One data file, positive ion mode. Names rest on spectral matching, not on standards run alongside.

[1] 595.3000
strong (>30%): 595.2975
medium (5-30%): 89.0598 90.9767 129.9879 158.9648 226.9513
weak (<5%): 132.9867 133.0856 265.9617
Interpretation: Unknown. Retention 738 s.

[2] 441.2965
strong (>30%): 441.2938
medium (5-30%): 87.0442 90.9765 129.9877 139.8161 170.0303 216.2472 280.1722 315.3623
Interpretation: No annotation. Retention 739 s.

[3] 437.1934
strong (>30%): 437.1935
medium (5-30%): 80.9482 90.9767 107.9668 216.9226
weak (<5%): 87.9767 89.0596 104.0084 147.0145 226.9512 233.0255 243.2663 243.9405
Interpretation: Unknown. Retention 739 s.

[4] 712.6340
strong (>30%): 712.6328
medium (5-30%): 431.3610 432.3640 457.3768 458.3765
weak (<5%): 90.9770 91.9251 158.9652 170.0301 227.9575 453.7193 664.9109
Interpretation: No annotation. Retention 742 s.

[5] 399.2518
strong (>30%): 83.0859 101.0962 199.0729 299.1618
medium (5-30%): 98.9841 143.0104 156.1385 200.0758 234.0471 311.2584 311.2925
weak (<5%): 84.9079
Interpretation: Fragment formulas: 299.1618 C12H28O6P+, 199.0729 C6H16O5P+. C18H39O7P, [M+H]+: Tri(butoxyethyl)phosphate or an isomer (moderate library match). CCCCOCCOP(=O)(OCCOCCCC)OCCOCCCC. Retention 743 s.

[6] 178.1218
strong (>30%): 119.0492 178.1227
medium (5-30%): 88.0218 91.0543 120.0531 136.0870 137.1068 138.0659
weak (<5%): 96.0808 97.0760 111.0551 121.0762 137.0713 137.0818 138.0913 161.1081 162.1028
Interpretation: Main product ions: 119.0492 C8H7O+, 96.0808 C6H10N+, 91.0543 C7H7+. The ion is C11H16NO+. Retention 744 s.

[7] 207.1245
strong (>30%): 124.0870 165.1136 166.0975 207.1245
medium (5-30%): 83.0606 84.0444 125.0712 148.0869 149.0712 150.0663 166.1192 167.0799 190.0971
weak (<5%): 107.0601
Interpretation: Fragment formulas: 166.0975 C8H12N3O+, 165.1136 C8H13N4+, 124.0870 C6H10N3+. The ion is C10H15N4O+. Retention 745 s.

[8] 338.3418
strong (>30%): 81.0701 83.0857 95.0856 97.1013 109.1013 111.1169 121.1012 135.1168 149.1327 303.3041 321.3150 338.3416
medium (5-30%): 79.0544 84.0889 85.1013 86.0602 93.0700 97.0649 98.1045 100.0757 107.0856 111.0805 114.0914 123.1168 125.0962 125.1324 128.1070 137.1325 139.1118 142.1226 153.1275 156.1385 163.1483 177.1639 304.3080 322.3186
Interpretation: The ion is C22H44NO+. May be an in-source fragment. Retention 749 s.

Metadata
MS platform: Q Exactive
Method: positive mode
Run type: blank
Data set: Marine DOM Hawaii K-Bay Survey
Tags: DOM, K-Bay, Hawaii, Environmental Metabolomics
